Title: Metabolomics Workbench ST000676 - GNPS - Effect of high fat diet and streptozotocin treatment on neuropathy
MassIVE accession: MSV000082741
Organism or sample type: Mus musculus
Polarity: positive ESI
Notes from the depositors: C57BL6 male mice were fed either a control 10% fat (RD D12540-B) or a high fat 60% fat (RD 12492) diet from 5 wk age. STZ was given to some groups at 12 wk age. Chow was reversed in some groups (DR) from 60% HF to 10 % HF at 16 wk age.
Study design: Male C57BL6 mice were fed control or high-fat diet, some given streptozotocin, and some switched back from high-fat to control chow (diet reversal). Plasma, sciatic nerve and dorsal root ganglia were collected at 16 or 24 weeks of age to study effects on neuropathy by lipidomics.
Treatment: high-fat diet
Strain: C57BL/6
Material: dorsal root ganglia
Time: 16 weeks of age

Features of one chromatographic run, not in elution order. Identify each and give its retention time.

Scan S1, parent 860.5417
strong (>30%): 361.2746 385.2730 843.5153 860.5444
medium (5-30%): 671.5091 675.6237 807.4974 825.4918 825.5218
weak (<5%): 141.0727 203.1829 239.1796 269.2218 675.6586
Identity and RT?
Fragment formulas: 843.5153 C48H76O10P+, 361.2746 C23H37O3+. Tentative composition C48H79NO10P+. Observed at 4.7 min.

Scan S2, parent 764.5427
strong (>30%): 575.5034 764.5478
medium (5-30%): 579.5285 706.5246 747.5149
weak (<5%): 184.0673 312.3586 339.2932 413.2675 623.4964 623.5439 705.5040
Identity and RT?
Fragments: 747.5149 C40H76O10P+, 575.5034 C37H67O4+. Fragments are those of a phosphatidylglycerol (or its isomer BMP). Mass fits PG 34:2, C40H75O10P, as [M+NH4]+. Observed at 5.4 min.

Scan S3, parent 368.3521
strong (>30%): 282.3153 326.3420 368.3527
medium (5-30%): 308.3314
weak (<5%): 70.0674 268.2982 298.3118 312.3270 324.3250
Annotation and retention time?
Main product ions: 326.3420 C21H44NO+, 308.3314 C21H42N+, 282.3153 C19H40N+. Composition C23H46NO2+; not identified further. Estimated probability 0.98. Observed at 5.6 min.

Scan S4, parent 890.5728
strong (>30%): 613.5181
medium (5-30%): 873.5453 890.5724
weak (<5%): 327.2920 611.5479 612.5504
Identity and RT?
Main product ions: 873.5453 C46H82O13P+, 613.5181 C40H69O4+. Lipid: PI 37:4 (C46H81O13P, [M+NH4]+). Sum composition; the individual chains are not resolved. Observed at 5.6 min.

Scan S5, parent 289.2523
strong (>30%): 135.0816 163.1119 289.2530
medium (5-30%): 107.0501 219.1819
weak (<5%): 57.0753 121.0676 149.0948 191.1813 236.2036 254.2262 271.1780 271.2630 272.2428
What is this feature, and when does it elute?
Main product ions: 163.1119 C11H15O+, 135.0816 C9H11O+, 107.0501 C7H7O+. Composition C20H33O+; not identified further. Estimated probability 0.99. Observed at 2.7 min.

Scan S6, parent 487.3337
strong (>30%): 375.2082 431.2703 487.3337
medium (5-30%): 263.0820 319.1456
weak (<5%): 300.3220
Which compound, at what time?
Fragment formulas: 431.2703 C26H40O3P+, 375.2082 C22H32O3P+, 319.1456 C18H24O3P+, 263.0820 C14H16O3P+. Ion C30H48O3P+, likely [M+H]+ of C30H47O3P; structure open. Class: Benzene and substituted derivatives. Estimated probability 0.98. Observed at 5.0 min.
Chance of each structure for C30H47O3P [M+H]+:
CCP(=O)(Oc1ccc(C(C)(C)C)cc1C(C)(C)C)Oc1ccc(C(C)(C)C)cc1C(C)(C)C (in silico) (0.08)
bis(2,4-ditert-butyl-6-methylphenyl) hydrogen phosphite, Cc1cc(C(C)(C)C)cc(C(C)(C)C)c1OP(O)Oc1c(C)cc(C(C)(C)C)cc1C(C)(C)C (0.06)
bis(2,4-ditert-butylphenyl) ethyl phosphite, CCOP(Oc1ccc(C(C)(C)C)cc1C(C)(C)C)Oc1ccc(C(C)(C)C)cc1C(C)(C)C (0.04)
bis(2,6-ditert-butyl-4-methylphenyl) hydrogen phosphite, Cc1cc(C(C)(C)C)c(OP(O)Oc2c(C(C)(C)C)cc(C)cc2C(C)(C)C)c(C(C)(C)C)c1 (0.04)
something else (0.78)

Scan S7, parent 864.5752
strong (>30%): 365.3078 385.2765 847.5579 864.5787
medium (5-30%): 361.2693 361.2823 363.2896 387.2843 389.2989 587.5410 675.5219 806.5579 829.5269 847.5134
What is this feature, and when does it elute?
Main product ions: 675.5219 C41H71O7+, 363.2896 C23H39O3+. Composition C48H83NO10P+; not identified further. Class: Glycerophospholipids. Estimated probability 0.91. Observed at 5.3 min.

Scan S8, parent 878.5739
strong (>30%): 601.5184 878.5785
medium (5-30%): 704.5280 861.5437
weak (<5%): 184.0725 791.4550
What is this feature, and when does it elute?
Fragments: 704.5280 C38H74NO10+, 601.5184 C39H69O4+. Level 3: PI 36:3 | C45H81O13P | [M+NH4]+. Observed at 5.5 min.

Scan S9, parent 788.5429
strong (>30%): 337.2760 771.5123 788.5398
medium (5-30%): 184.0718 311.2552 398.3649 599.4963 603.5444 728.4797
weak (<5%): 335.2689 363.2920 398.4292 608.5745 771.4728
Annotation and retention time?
Composition C42H79NO10P+; not identified further. Class: Glycerophospholipids. Estimated probability 0.97. Observed at 4.8 min.

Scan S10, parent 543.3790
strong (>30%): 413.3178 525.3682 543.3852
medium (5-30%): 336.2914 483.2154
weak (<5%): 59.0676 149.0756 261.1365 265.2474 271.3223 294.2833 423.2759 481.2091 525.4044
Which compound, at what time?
Fragment formulas: 525.3682 C32H49N2O4+, 413.3178 C26H41N2O2+. Level 4: C32H50N2O5 | [M+H]+. Observed at 3.3 min.

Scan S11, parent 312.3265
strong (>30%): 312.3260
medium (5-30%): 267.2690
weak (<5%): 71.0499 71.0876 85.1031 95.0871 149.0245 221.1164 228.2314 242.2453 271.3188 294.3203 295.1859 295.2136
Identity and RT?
Assigned ions: 267.2690 C18H35O+, 228.2314 C14H30NO+, 71.0499 C4H7O+. Ion C20H42NO+, likely [M+H]+ of C20H41NO; structure open. Estimated probability 0.96. Observed at 3.3 min.

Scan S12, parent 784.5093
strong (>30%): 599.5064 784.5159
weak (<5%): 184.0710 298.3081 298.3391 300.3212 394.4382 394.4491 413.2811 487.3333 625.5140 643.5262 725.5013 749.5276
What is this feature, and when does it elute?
Peaks explained: 599.5064 C39H67O4+, 487.3333 C30H48O3P+. phosphatidylserine; PS 36:4; C42H74NO10P; [M+H]+. Observed at 5.0 min.

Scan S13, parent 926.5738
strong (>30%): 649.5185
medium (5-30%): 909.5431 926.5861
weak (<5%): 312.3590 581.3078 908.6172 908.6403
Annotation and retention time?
Lipid: PI 40:7 (C49H81O13P, [M+NH4]+). Observed at 5.3 min.

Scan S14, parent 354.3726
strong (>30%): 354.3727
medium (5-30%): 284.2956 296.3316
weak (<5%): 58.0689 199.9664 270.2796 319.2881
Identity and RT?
Peaks explained: 296.3316 C20H42N+, 284.2956 C18H38NO+, 270.2796 C17H36NO+. Composition C23H48NO+; not identified further. Estimated probability 0.94. Observed at 4.8 min.

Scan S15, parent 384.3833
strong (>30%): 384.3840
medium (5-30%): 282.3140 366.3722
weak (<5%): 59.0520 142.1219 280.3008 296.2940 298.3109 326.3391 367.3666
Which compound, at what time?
Fragment formulas: 366.3722 C24H48NO+, 298.3109 C19H40NO+, 280.3008 C19H38N+, 142.1219 C8H16NO+. Composition C24H50NO2+; not identified further. Estimated probability 0.99. Observed at 5.6 min.

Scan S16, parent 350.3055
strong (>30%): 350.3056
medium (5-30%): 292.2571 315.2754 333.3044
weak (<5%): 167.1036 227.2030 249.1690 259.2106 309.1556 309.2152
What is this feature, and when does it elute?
Composition C22H40NO2+; not identified further. Estimated probability 0.98. Observed at 2.6 min.
Chance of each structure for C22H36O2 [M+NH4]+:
Ganaxolone, CC(=O)C1CCC2C3CCC4CC(C)(O)CCC4(C)C3CCC12C (0.28)
CC(=O)C1CCC2C3CCC4(C)CC(O)CCC4(C)C3CCC12C (0.04)
CC(=O)C1CCC2(C)C3CCC4(C)C(O)CCC4C3CCC2(C)C1 (0.04)
CC(=O)C1C(C)CC2C3CCC4CC(O)CCC4(C)C3CCC21C (0.03)
something else (0.61)

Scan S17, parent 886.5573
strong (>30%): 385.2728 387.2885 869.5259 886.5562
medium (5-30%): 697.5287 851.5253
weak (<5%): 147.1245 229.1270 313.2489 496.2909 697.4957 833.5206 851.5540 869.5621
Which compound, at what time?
Ion C50H81NO10P+, likely [M+NH4]+ of C50H77O10P; structure open. Class: Glycerophospholipids. Estimated probability 0.98. Observed at 5.0 min.

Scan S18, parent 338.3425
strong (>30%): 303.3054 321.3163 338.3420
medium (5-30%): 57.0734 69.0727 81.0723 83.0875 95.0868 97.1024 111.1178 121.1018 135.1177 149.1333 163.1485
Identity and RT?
Fragments: 321.3163 C22H41O+, 303.3054 C22H39+, 163.1485 C12H19+, 149.1333 C11H17+, 135.1177 C10H15+, 121.1018 C9H13+. Composition C22H44NO+; not identified further. Estimated probability 1.00. Observed at 4.5 min.

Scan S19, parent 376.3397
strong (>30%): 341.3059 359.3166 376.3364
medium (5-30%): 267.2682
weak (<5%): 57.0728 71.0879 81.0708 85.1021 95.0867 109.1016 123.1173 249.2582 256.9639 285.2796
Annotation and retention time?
Fragment formulas: 359.3166 C21H43O4+, 341.3059 C21H41O3+, 285.2796 C18H37O2+, 267.2682 C18H35O+, 249.2582 C18H33+, 123.1173 C9H15+. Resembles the [M+NH4]+ spectrum of MG 16:0 (m/z 348.3108); the precursor differs by +C2H4. Formula C21H42O4, [M+NH4]+. Treat the relationship as a lead only. Observed at 3.7 min.

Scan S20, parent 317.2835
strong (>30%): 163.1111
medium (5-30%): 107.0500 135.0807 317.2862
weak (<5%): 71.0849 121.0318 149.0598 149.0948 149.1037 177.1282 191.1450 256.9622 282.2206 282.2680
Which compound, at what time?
Fragment formulas: 163.1111 C11H15O+, 135.0807 C9H11O+, 107.0500 C7H7O+. Tentative composition C22H37O+. Estimated probability 0.75. Observed at 3.3 min.
